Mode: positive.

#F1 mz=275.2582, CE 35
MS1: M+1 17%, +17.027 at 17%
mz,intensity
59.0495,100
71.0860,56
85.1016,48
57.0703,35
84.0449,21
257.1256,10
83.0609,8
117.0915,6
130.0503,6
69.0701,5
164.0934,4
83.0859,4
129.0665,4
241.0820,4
Ion C16H35O3+, likely [M+H]+ of C16H34O3; structure open. (p = 0.97). Retention time: 365 s.
Possible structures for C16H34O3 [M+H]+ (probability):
- 1-(1-decoxypropan-2-yloxy)propan-2-ol, CCCCCCCCCCOCC(C)OCC(C)O (11%)
- CC(C)CCCC(C)CCOCC(C)OCC(C)O (in silico) (8%)
- other (81%)
Annotated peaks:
- 57.0703 C4H9+
- 59.0495 C3H7O+
- 69.0701 C5H9+
- 71.0860 C5H11+
- 85.1016 C6H13+
- 117.0915 C6H13O2+

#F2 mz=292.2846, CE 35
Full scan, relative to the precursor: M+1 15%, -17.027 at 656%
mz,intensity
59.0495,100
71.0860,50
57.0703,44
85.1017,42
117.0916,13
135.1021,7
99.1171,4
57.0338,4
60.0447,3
Ion C16H38NO3+, likely [M+NH4]+ of C16H34O3; structure open. (p = 0.95). Retention time: 373 s.
Annotated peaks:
- 57.0703 C4H9+
- 59.0495 C3H7O+
- 71.0860 C5H11+
- 85.1017 C6H13+
- 117.0916 C6H13O2+
- 135.1021 C6H15O3+

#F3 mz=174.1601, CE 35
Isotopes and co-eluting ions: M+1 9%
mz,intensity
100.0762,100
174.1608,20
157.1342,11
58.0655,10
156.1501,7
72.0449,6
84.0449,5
The ion is C8H20N3O+. Likely class: Carboxylic acids and derivatives. (p = 1.00). Retention time: 366 s.
Annotated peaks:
- 58.0655 C3H8N+
- 72.0449 C3H6NO+
- 84.0449 C4H6NO+ loss of C4H14N2
- 100.0762 C5H10NO+ loss of C3H10N2
- 156.1501 C8H18N3+ loss of H2O
- 157.1342 C8H17N2O+ loss of NH3
- 174.1608 C8H20N3O+ precursor

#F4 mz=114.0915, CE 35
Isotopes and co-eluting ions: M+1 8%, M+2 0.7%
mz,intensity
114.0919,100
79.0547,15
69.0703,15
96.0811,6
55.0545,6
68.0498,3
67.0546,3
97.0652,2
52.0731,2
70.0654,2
The ion is C6H12NO+. (p = 1.00). Retention time: 373 s.
Annotated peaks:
- 55.0545 C4H7+ loss of C2H5NO
- 67.0546 C5H7+ loss of CH5NO
- 68.0498 C4H6N+ loss of C2H6O
- 69.0703 C5H9+ loss of CH3NO
- 70.0654 C4H8N+ loss of C2H4O
- 79.0547 C6H7+ loss of H2O + NH3
- 96.0811 C6H10N+ loss of H2O
- 97.0652 C6H9O+ loss of NH3
- 114.0919 C6H12NO+ precursor

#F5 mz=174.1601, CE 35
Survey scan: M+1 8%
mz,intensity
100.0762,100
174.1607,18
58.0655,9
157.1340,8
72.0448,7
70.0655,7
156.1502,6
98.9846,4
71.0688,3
The ion is C8H20N3O+. Likely class: Carboxylic acids and derivatives. (p = 1.00). Retention time: 371 s.
Annotated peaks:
- 58.0655 C3H8N+
- 70.0655 C4H8N+
- 72.0448 C3H6NO+
- 100.0762 C5H10NO+ loss of C3H10N2
- 156.1502 C8H18N3+ loss of H2O
- 157.1340 C8H17N2O+ loss of NH3
- 174.1607 C8H20N3O+ precursor

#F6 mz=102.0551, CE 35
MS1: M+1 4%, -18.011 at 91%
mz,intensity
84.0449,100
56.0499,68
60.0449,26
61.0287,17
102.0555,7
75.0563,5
The ion is C4H8NO2+. May be an in-source fragment. (p = 1.00). Retention time: 369 s.
Annotated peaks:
- 56.0499 C3H6N+ loss of CH2O2
- 60.0449 C2H6NO+ loss of C2H2O
- 61.0287 C2H5O2+ loss of C2H3N
- 84.0449 C4H6NO+ loss of H2O
- 102.0555 C4H8NO2+ precursor

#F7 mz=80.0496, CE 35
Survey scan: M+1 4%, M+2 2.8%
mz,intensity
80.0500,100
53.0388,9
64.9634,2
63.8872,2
The ion is C5H6N+. (p = 0.95). Retention time: 363 s.
Annotated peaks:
- 53.0388 C4H5+ loss of HCN
- 80.0500 C5H6N+ precursor

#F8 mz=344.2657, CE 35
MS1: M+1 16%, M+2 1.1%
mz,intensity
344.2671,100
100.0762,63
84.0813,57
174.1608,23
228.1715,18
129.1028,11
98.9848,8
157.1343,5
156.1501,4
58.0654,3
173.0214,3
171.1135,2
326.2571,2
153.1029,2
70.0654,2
Level 4: C16H33N5O3 | [M+H]+. Retention time: 373 s.
Annotated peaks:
- 58.0654 C3H8N+
- 84.0813 C5H10N+
- 100.0762 C5H10NO+
- 129.1028 C6H13N2O+
- 156.1501 C8H18N3+
- 157.1343 C8H17N2O+
- 174.1608 C8H20N3O+
- 228.1715 C11H22N3O2+
- 344.2671 C16H34N5O3+ precursor

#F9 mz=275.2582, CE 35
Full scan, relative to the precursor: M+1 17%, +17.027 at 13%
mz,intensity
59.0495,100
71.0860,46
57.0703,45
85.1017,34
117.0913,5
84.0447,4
Ion C16H35O3+, likely [M+H]+ of C16H34O3; structure open. (p = 0.98). Retention time: 371 s.
Possible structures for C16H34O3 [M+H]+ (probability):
- 1-(1-decoxypropan-2-yloxy)propan-2-ol, CCCCCCCCCCOCC(C)OCC(C)O (11%)
- CC(C)CCCC(C)CCOCC(C)OCC(C)O (in silico) (8%)
- other (81%)
Annotated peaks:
- 57.0703 C4H9+
- 59.0495 C3H7O+
- 71.0860 C5H11+
- 85.1017 C6H13+
- 117.0913 C6H13O2+

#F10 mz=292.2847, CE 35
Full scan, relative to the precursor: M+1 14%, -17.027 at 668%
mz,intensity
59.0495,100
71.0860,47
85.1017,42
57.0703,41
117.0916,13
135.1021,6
Ion C16H38NO3+, likely [M+NH4]+ of C16H34O3; structure open. (p = 0.95). Retention time: 368 s.
Annotated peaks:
- 57.0703 C4H9+
- 59.0495 C3H7O+
- 71.0860 C5H11+
- 85.1017 C6H13+
- 117.0916 C6H13O2+
- 135.1021 C6H15O3+

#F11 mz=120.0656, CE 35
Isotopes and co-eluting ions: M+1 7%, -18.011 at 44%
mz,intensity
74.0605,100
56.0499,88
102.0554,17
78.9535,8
Ion C4H10NO3+, likely [M+H]+ of C4H9NO3; structure open. Likely class: Carboxylic acids and derivatives. (p = 1.00). Retention time: 375 s.
Possible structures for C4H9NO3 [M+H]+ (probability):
- threonine, CC(O)C(N)C(=O)O (16%)
- other (84%)
Annotated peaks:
- 56.0499 C3H6N+ loss of CH2O2 + H2O
- 74.0605 C3H8NO+ loss of CH2O2
- 102.0554 C4H8NO2+ loss of H2O

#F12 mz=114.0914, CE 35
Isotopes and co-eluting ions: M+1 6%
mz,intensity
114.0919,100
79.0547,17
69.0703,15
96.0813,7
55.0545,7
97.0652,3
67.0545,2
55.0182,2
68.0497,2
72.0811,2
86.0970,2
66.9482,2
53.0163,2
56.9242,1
The ion is C6H12NO+. (p = 1.00). Retention time: 368 s.
Annotated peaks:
- 55.0182 C3H3O+ loss of C3H9N
- 55.0545 C4H7+ loss of C2H5NO
- 67.0545 C5H7+ loss of CH5NO
- 68.0497 C4H6N+ loss of C2H6O
- 69.0703 C5H9+ loss of CH3NO
- 72.0811 C4H10N+ loss of C2H2O
- 79.0547 C6H7+ loss of H2O + NH3
- 86.0970 C5H12N+ loss of CO
- 96.0813 C6H10N+ loss of H2O
- 97.0652 C6H9O+ loss of NH3
- 114.0919 C6H12NO+ precursor

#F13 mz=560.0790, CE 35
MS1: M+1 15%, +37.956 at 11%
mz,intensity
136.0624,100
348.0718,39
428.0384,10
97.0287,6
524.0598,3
[M+H]+ of C15H23N5O14P2: Adenosine 5'-diphosphoribose, Nc1ncnc2c1ncn2C1OC(COP(=O)(O)OP(=O)(O)OCC(O)C(O)C(O)C=O)C(O)C1O, or an isomer much like it. Likely class: Purine nucleotides. (p = 0.99). Retention time: 369 s.
Possible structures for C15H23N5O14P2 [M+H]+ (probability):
- Adenosine 5'-diphosphoribose, Nc1ncnc2c1ncn2C1OC(COP(=O)(O)OP(=O)(O)OCC2OC(O)C(O)C2O)C(O)C1O (13%)
- other (87%)
Annotated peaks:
- 97.0287 C5H5O2+
- 136.0624 C5H6N5+
- 428.0384 C10H16N5O10P2+

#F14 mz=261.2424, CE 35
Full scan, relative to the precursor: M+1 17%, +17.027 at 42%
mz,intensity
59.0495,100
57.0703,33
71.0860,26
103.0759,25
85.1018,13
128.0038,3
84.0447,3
Ion C15H33O3+, likely [M+H]+ of C15H32O3; structure open. Likely class: Organooxygen compounds. (p = 0.97). Retention time: 371 s.
Possible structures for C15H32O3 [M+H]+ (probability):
- 1-[2-(2-methoxyethoxy)ethoxy]decane, CCCCCCCCCCOCCOCCOC (45%)
- other (55%)
Annotated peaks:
- 57.0703 C4H9+
- 59.0495 C3H7O+
- 71.0860 C5H11+
- 85.1018 C6H13+
- 103.0759 C5H11O2+

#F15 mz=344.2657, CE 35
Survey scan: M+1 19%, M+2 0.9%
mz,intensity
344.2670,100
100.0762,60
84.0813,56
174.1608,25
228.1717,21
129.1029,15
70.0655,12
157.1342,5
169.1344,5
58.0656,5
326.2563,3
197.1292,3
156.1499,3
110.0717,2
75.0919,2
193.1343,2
Formula only (level 4): C16H33N5O3, [M+H]+. Retention time: 367 s.
Annotated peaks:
- 58.0656 C3H8N+
- 70.0655 C4H8N+
- 75.0919 C3H11N2+
- 84.0813 C5H10N+
- 100.0762 C5H10NO+
- 110.0717 C5H8N3+
- 129.1029 C6H13N2O+
- 156.1499 C8H18N3+
- 157.1342 C8H17N2O+
- 169.1344 C9H17N2O+
- 174.1608 C8H20N3O+
- 197.1292 C10H17N2O2+
- 228.1717 C11H22N3O2+
- 326.2563 C16H32N5O2+ loss of H2O
- 344.2670 C16H34N5O3+ precursor

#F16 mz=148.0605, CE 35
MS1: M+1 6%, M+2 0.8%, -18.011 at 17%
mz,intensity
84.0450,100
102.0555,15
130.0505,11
glutamic acid, C5H9NO4, [M+H]+, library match (level 2). SMILES NC(CCC(=O)O)C(=O)O. Class: Carboxylic acids and derivatives. Retention time: 371 s.
Annotated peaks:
- 84.0450 C4H6NO+ loss of CH2O2 + H2O
- 102.0555 C4H8NO2+ loss of CH2O2
- 130.0505 C5H8NO3+ loss of H2O

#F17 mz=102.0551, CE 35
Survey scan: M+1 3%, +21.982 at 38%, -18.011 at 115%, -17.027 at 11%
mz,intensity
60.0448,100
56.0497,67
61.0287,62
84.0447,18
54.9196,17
The ion is C4H8NO2+. May be an in-source fragment. (p = 1.00). Retention time: 373 s.
Annotated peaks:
- 56.0497 C3H6N+ loss of CH2O2
- 60.0448 C2H6NO+ loss of C2H2O
- 61.0287 C2H5O2+ loss of C2H3N
- 84.0447 C4H6NO+ loss of H2O

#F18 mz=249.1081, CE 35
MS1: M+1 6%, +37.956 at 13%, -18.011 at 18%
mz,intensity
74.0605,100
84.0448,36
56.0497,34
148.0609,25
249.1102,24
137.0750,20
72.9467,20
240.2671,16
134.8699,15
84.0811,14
Ion C9H17N2O6+, likely [M+H]+ of C9H16N2O6; structure open. Likely class: Carboxylic acids and derivatives. (p = 0.96). Retention time: 375 s.
Possible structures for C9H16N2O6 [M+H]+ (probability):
- Thr-Glu, CC(O)C(N)C(=O)NC(CCC(=O)O)C(=O)O (39%)
- other (61%)
Annotated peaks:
- 56.0497 C3H6N+
- 74.0605 C3H8NO+
- 84.0448 C4H6NO+
- 84.0811 C5H10N+
- 148.0609 C5H10NO4+
- 249.1102 C9H17N2O6+ precursor

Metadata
Species: Vibrio cholerae
Acquired on: Thermo Fusion Orbitrap
Sample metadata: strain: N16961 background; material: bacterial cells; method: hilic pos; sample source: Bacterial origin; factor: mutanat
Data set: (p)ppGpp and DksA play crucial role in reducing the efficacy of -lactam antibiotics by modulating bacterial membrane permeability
